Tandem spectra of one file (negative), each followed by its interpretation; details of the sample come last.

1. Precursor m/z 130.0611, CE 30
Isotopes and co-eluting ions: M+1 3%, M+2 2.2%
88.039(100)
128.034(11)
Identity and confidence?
C4H8N3O2-; most likely C4H9N3O2 as [M-H]-. No structure assigned. Estimated probability 1.00. RT 627 s.
Candidates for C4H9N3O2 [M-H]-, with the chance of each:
2-carbamimidamidopropanoic acid, CC(NC(=N)N)C(=O)O, p=0.10
Creatine, CN(CC(=O)O)C(=N)N, p=0.08
none of these, p=0.82
Peak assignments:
88.039 C3H6NO2- (CH2N2 lost)

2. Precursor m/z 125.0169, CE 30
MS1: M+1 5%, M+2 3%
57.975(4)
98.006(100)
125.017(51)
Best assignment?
C5H5N2S-; most likely C5H6N2S as [M-H]-. No structure assigned. Estimated probability 0.99. RT 633 s.
Candidates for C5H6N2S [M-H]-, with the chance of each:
2-isothiocyanato-2-methylpropanenitrile, CC(C)(C#N)N=C=S, p=0.07
CCC(C#N)SC#N (in silico), p=0.04
none of these, p=0.89
Peak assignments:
125.017 precursor
98.006 C4H4NS- (HCN lost)
57.975 CNS- (C4H5N lost)

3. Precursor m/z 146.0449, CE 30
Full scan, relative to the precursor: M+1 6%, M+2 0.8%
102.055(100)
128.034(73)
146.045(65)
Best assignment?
Composition C5H8NO4-; not identified further. Estimated probability 0.98. RT 651 s.
Peak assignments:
146.045 precursor
128.034 C5H6NO3- (H2O lost)
102.055 C4H8NO2- (CO2 lost)

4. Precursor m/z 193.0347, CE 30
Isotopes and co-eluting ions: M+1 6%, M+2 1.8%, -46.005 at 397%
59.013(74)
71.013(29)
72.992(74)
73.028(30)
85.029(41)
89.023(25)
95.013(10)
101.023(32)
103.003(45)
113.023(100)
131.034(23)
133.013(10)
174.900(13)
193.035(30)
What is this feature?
Composition C6H9O7-; not identified further. Likely class: Organooxygen compounds. Estimated probability 1.00. RT 637 s.
Peak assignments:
193.035 precursor
133.013 C4H5O5- (C2H4O2 lost)
131.034 C5H7O4- (CH2O3 lost)
113.023 C5H5O3- (CH4O4 lost)
103.003 C3H3O4- (C3H6O3 lost)
101.023 C4H5O3- (C2H4O4 lost)
95.013 C5H3O2- (CH6O5 lost)
89.023 C3H5O3-
85.029 C4H5O2-
73.028 C3H5O2-
72.992 C2HO3-
71.013 C3H3O2-
59.013 C2H3O2-

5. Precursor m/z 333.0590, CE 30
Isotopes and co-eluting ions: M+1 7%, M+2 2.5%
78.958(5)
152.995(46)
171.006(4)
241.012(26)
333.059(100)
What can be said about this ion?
C9H18O11P-; most likely C9H19O11P as [M-H]-. No structure assigned. Estimated probability 1.00. RT 657 s.
Candidates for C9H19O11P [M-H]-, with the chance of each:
Glycerylphosphoinositol, O=P(O)(OCC(O)CO)OC1C(O)C(O)C(O)C(O)C1O, p=0.49
O=P(O)(OCC(O)CO)OC1OC(CO)C(O)C(O)C1O, p=0.07
O=P(O)(OC(CO)CO)OC1C(O)C(O)C(O)C(O)C1O (in silico), p=0.03
none of these, p=0.41
Peak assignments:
333.059 precursor
241.012 C6H10O8P- (C3H8O3 lost)
171.006 C3H8O6P-
152.995 C3H6O5P-
78.958 O3P-

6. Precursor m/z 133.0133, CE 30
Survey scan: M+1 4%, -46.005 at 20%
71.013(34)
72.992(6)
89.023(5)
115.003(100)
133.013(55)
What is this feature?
Composition C4H5O5-; not identified further. Likely class: Hydroxy acids and derivatives. Estimated probability 1.00. RT 754 s.
Peak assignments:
133.013 precursor
115.003 C4H3O4- (H2O lost)
89.023 C3H5O3- (CO2 lost)
72.992 C2HO3- (C2H4O2 lost)
71.013 C3H3O2- (CH2O3 lost)

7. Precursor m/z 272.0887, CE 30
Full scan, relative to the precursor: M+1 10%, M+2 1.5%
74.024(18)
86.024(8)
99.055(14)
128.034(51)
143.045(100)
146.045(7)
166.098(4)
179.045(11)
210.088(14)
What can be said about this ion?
Composition C10H14N3O6-; not identified further. Likely class: Carboxylic acids and derivatives. Estimated probability 1.00. RT 643 s.
Peak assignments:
210.088 C9H12N3O3- (CH2O3 lost)
179.045 C8H7N2O3- (C2H7NO3 lost)
166.098 C8H12N3O-
146.045 C5H8NO4-
143.045 C5H7N2O3-
128.034 C5H6NO3-
99.055 C4H7N2O-
86.024 C3H4NO2-
74.024 C2H4NO2-

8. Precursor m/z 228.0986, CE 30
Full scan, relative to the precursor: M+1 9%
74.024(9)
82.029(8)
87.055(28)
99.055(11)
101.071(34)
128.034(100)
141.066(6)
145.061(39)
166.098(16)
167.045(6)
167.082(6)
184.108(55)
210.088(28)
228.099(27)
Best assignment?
C9H14N3O4-; most likely C9H15N3O4 as [M-H]-. No structure assigned. Estimated probability 0.97. RT 643 s.
Peak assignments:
228.099 precursor
210.088 C9H12N3O3- (H2O lost)
184.108 C8H14N3O2- (CO2 lost)
167.082 C8H11N2O2- (CH3NO2 lost)
167.045 C7H7N2O3- (C2H7NO lost)
166.098 C8H12N3O- (CH2O3 lost)
145.061 C5H9N2O3- (C4H5NO lost)
141.066 C6H9N2O2- (C3H5NO2 lost)
128.034 C5H6NO3-
101.071 C4H9N2O-
99.055 C4H7N2O-
87.055 C3H7N2O-
82.029 C4H4NO-
74.024 C2H4NO2-

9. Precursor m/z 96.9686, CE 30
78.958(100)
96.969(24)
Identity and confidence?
Composition H2O4P-; not identified further. Possibly formed in the source. Estimated probability 0.98. RT 697 s.
Peak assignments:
96.969 precursor
78.958 O3P- (H2O lost)

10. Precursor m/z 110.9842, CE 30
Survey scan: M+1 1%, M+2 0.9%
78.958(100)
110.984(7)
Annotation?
Composition CH4O4P-; not identified further. This ion alone may not settle the call. Estimated probability 0.94. RT 673 s.
Peak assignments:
110.984 precursor
78.958 O3P- (CH4O lost)

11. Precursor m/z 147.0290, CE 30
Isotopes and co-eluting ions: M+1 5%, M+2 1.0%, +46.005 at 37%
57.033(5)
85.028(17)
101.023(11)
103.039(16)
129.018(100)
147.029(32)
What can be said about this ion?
Composition C5H7O5-; not identified further. Estimated probability 0.92. RT 637 s.
Peak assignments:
147.029 precursor
129.018 C5H5O4- (H2O lost)
103.039 C4H7O3- (CO2 lost)
101.023 C4H5O3- (CH2O2 lost)
85.028 C4H5O2- (CH2O3 lost)
57.033 C3H5O- (C2H2O4 lost)

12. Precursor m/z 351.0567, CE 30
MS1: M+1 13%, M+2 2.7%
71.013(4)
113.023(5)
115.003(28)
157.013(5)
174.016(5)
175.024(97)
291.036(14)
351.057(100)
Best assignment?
Composition C12H15O12-; not identified further. Likely class: Dihydrofurans. Estimated probability 1.00. RT 650 s.
Peak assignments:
351.057 precursor
291.036 C10H11O10- (C2H4O2 lost)
175.024 C6H7O6-
157.013 C6H5O5-
115.003 C4H3O4-
113.023 C5H5O3-
71.013 C3H3O2-

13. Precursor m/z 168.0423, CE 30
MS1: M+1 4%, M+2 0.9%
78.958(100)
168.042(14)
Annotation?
C4H11NO4P-; most likely C4H12NO4P as [M-H]-. No structure assigned. Estimated probability 0.98. RT 855 s.
Candidates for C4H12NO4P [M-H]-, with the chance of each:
Demanyl phosphate, CN(C)CCOP(=O)(O)O, p=0.41
(2-amino-2-methylpropyl) dihydrogen phosphate, CC(C)(N)COP(=O)(O)O, p=0.04
none of these, p=0.55
Peak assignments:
168.042 precursor
78.958 O3P- (C4H11NO lost)

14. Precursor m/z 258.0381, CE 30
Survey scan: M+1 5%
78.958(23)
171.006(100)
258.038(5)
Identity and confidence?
C6H13NO8P-; most likely C6H14NO8P as [M-H]-. No structure assigned. Likely class: Glycerophospholipids. Estimated probability 0.91. RT 659 s.
Candidates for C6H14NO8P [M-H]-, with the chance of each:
glycero-3-phosphoserine, NC(COP(=O)(O)OCC(O)CO)C(=O)O, p=0.45
NC(COP(=O)(O)OC(CO)CO)C(=O)O, p=0.08
Glucosamine-1P, NC1C(OP(=O)(O)O)OC(CO)C(O)C1O, p=0.06
none of these, p=0.41
Peak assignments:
258.038 precursor
171.006 C3H8O6P- (C3H5NO2 lost)
78.958 O3P-

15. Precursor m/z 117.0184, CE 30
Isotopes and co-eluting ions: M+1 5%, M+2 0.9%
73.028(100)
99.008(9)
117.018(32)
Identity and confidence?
Composition C4H5O4-; not identified further. Estimated probability 1.00. RT 634 s.
Peak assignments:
117.018 precursor
99.008 C4H3O3- (H2O lost)
73.028 C3H5O2- (CO2 lost)

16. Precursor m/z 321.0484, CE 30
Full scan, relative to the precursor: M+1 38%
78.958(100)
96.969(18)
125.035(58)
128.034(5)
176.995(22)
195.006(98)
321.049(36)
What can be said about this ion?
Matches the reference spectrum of Thymidine 5'-monophosphate. Formula C10H15N2O8P, ion [M-H]-, structure Cc1cn(C2CC(O)C(COP(=O)(O)O)O2)c(=O)nc1O. A positional isomer or stereoisomer could give the same spectrum. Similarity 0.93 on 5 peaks. RT 635 s.
Peak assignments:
321.049 precursor
195.006 C5H8O6P-
176.995 C5H6O5P-
125.035 C5H5N2O2-
96.969 H2O4P- dihydrogen phosphate
78.958 O3P- metaphosphate

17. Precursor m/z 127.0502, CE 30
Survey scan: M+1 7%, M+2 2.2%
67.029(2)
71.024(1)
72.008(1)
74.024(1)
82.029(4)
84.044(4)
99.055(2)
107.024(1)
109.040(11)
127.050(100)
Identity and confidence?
Composition C5H7N2O2-; not identified further. Estimated probability 1.00. RT 644 s.
Peak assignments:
127.050 precursor
109.040 C5H5N2O- (H2O lost)
99.055 C4H7N2O- (CO lost)
84.044 C4H6NO- (HNCO lost)
82.029 C4H4NO- (CH3NO lost)
74.024 C2H4NO2- (C3H3N lost)
72.008 C2H2NO2- (C3H5N lost)
71.024 C2H3N2O- (C3H4O lost)
67.029 C3H3N2- (C2H4O2 lost)

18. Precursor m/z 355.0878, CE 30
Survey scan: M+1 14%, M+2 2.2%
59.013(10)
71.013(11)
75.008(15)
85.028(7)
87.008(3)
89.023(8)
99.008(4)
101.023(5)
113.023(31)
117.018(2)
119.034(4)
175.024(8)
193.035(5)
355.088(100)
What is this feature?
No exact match. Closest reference: Lactobionic acid, O=C(O)C(O)C(O)C(OC1OC(CO)C(O)C(O)C1O)C(O)CO ([M-H]- 357.1038), shifted by -2.0157 (-H2). So [M-H]- of C12H20O12. Treat the relationship as a lead only. RT 653 s.
Peak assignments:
355.088 precursor
193.035 C6H9O7-
175.024 C6H7O6-
119.034 C4H7O4-
117.018 C4H5O4-
113.023 C5H5O3-
101.023 C4H5O3-
99.008 C4H3O3-
89.023 C3H5O3-
87.008 C3H3O3-
85.028 C4H5O2-
75.008 C2H3O3-
71.013 C3H3O2-
59.013 C2H3O2-

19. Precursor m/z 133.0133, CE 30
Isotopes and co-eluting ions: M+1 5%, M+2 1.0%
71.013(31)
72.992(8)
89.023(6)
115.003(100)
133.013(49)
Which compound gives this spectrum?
Malic acid, C4H6O5, [M-H]-, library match (level 2). SMILES O=C(O)CC(O)C(=O)O. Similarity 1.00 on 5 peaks. RT 645 s.
Peak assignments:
133.013 precursor
115.003 C4H3O4- (H2O lost)
89.023 C3H5O3- (CO2 lost)
72.992 C2HO3- (C2H4O2 lost)
71.013 C3H3O2- (CH2O3 lost)

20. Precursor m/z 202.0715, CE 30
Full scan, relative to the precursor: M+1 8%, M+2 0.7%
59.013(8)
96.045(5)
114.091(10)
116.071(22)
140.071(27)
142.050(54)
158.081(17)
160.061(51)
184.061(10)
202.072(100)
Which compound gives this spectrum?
Composition C8H12NO5-; not identified further. Estimated probability 1.00. RT 629 s.
Peak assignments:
202.072 precursor
184.061 C8H10NO4- (H2O lost)
160.061 C6H10NO4- (C2H2O lost)
158.081 C7H12NO3- (CO2 lost)
142.050 C6H8NO3- (C2H4O2 lost)
140.071 C7H10NO2- (CH2O3 lost)
116.071 C5H10NO2- (C3H2O3 lost)
114.091 C6H12NO- (C2O4 lost)
96.045 C5H6NO-
59.013 C2H3O2-

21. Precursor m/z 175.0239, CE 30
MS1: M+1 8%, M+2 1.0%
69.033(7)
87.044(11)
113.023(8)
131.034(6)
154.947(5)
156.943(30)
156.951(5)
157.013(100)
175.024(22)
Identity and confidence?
C6H8O6, [M-H]-: Tricarballylic acid or an isomer (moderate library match). OC(=O)CC(CC(=O)O)C(=O)O. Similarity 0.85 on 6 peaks. RT 666 s.
Peak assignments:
175.024 precursor
157.013 C6H5O5- (H2O lost)
131.034 C5H7O4- (CO2 lost)
113.023 C5H5O3- (CH2O3 lost)
87.044 C4H7O2- (C2O4 lost)
69.033 C4H5O-

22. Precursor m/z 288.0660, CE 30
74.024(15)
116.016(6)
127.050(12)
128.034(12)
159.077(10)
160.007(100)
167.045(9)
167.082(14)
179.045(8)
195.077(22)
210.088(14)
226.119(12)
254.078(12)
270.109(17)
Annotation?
C10H14N3O5S-; most likely C10H15N3O5S as [M-H]-. No structure assigned. Estimated probability 0.92. RT 641 s.
Candidates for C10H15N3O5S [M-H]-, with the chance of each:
O=C(O)CNC(=O)C(CS)NC(=O)C1CCC(=O)N1 (in silico), p=0.12
O=C(O)CNC(=O)C(CS)NC1=NC(C(=O)O)CC1, p=0.05
NC(CCC1=NC(C(=O)NCC(=O)O)CS1)C(=O)O, p=0.05
NC1CCC(=O)NC(C(=O)NCC(=O)O)CSC1=O, p=0.04
O=C(O)CNC(=O)C1CSC2(CCC(C(=O)O)N2)N1, p=0.03
none of these, p=0.71
Peak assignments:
254.078 C10H12N3O5- (H2S lost)
210.088 C9H12N3O3- (CH2O2S lost)
195.077 C9H11N2O3- (CH3NO2S lost)
179.045 C8H7N2O3-
167.082 C8H11N2O2-
167.045 C7H7N2O3-
160.007 C5H6NO3S-
159.077 C6H11N2O3-
128.034 C5H6NO3-
127.050 C5H7N2O2-
116.016 C4H6NOS-
74.024 C2H4NO2-

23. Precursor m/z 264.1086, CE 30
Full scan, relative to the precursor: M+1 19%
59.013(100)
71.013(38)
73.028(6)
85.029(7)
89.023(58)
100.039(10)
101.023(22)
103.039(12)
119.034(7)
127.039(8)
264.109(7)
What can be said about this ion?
Composition C10H18NO7-; not identified further. Estimated probability 0.99. RT 661 s.
Peak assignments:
264.109 precursor
127.039 C6H7O3-
119.034 C4H7O4-
103.039 C4H7O3-
101.023 C4H5O3-
100.039 C4H6NO2-
89.023 C3H5O3-
85.029 C4H5O2-
73.028 C3H5O2-
71.013 C3H3O2-
59.013 C2H3O2-

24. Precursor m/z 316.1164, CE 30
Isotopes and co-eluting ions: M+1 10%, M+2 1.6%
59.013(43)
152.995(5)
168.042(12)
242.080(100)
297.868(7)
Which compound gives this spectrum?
Glycero-3-phosphocholine, C[N+](C)(C)CCOP(=O)([O-])OCC(O)CO; C8H20NO6P, [M+CH3COO]-. No standard was run. Estimated probability 0.97. RT 698 s.
Candidates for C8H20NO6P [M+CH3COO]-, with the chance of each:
Glycero-3-phosphocholine, C[N+](C)(C)CCOP(=O)([O-])OCC(O)CO, p=0.97
none of these, p=0.03
Peak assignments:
242.080 C7H17NO6P- (C3H6O2 lost)
168.042 C4H11NO4P-
152.995 C3H6O5P- glycerophosphate minus water
59.013 C2H3O2-

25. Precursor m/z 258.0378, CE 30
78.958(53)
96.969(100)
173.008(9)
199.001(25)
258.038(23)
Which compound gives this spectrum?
C6H13NO8P-; most likely C6H14NO8P as [M-H]-. No structure assigned. Estimated probability 0.99. RT 705 s.
Candidates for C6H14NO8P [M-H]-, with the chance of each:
Glucosamine 6-phosphate, NC1C(O)OC(COP(=O)(O)O)C(O)C1O, p=0.28
NC(C=O)C(O)C(O)C(O)COP(=O)(O)O, p=0.10
NC1OC(COP(=O)(O)O)C(O)C(O)C1O, p=0.05
none of these, p=0.57
Peak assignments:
258.038 precursor
199.001 C4H8O7P- (C2H5NO lost)
96.969 H2O4P-
78.958 O3P-

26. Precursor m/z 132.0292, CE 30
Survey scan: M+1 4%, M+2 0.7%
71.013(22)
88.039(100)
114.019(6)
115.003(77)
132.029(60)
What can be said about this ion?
Aspartic acid, NC(CC(=O)O)C(=O)O; C4H7NO4, [M-H]-. No standard was run. Estimated probability 0.95. RT 655 s.
Candidates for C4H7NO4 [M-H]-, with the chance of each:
Aspartic acid, NC(CC(=O)O)C(=O)O, p=0.95
none of these, p=0.05
Peak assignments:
132.029 precursor
115.003 C4H3O4- (NH3 lost)
114.019 C4H4NO3- (H2O lost)
88.039 C3H6NO2- (CO2 lost)
71.013 C3H3O2- (CH3NO2 lost)

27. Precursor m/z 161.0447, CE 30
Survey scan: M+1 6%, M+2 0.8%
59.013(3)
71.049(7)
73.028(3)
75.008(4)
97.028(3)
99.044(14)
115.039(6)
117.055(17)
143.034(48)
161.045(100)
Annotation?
Composition C6H9O5-; not identified further. Estimated probability 1.00. RT 634 s.
Peak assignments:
161.045 precursor
143.034 C6H7O4- (H2O lost)
117.055 C5H9O3- (CO2 lost)
115.039 C5H7O3- (CH2O2 lost)
99.044 C5H7O2- (CH2O3 lost)
97.028 C5H5O2- (CH2O2 + H2O lost)
75.008 C2H3O3- (C4H6O2 lost)
73.028 C3H5O2- (C3H4O3 lost)
71.049 C4H7O- (C2H2O4 lost)
59.013 C2H3O2-

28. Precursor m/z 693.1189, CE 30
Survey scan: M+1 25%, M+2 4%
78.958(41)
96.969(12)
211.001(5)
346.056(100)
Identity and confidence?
Composition C20H27N10O14P2-; not identified further. Estimated probability 0.98. RT 658 s.
Peak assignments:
96.969 H2O4P-
78.958 O3P-

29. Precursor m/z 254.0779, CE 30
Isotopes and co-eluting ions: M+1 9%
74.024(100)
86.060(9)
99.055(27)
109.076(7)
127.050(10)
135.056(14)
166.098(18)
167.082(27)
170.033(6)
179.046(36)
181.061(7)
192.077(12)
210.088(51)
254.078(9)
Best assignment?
C10H12N3O5-; most likely C10H13N3O5 as [M-H]-. No structure assigned. Estimated probability 0.95. RT 641 s.
Peak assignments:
254.078 precursor
210.088 C9H12N3O3- (CO2 lost)
192.077 C9H10N3O2- (CH2O3 lost)
181.061 C8H9N2O3- (C2H3NO2 lost)
179.046 C8H7N2O3- (C2H5NO2 lost)
167.082 C8H11N2O2- (C2HNO3 lost)
166.098 C8H12N3O- (C2O4 lost)
135.056 C7H7N2O-
127.050 C5H7N2O2-
109.076 C6H9N2-
99.055 C4H7N2O-
86.060 C4H8NO-
74.024 C2H4NO2-

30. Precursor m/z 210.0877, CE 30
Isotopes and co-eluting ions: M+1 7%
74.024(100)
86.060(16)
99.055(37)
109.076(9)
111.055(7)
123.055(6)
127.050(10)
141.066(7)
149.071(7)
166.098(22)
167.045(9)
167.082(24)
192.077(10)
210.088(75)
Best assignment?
Composition C9H12N3O3-; not identified further. Likely class: Carboxylic acids and derivatives. Estimated probability 0.99. Co-elutes with scan 29, which gives this ion as a fragment: possibly formed in the source. RT 642 s.
Peak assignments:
210.088 precursor
192.077 C9H10N3O2- (H2O lost)
167.082 C8H11N2O2- (HNCO lost)
167.045 C7H7N2O3- (C2H5N lost)
166.098 C8H12N3O- (CO2 lost)
149.071 C8H9N2O- (CH3NO2 lost)
141.066 C6H9N2O2- (C3H3NO lost)
127.050 C5H7N2O2- (C4H5NO lost)
123.055 C6H7N2O- (C3H5NO2 lost)
111.055 C5H7N2O- (C4H5NO2 lost)
109.076 C6H9N2-
99.055 C4H7N2O-
86.060 C4H8NO-
74.024 C2H4NO2-

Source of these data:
Source: Mus musculus
Acquired on: Thermo Q Exactive HF-X Orbitrap
Sample metadata: extract: acetonitrile/methanol/water 4/4/2; treatment: fed (control); material: Liver; method: HILIC negative mode; genotype: wild type
Study: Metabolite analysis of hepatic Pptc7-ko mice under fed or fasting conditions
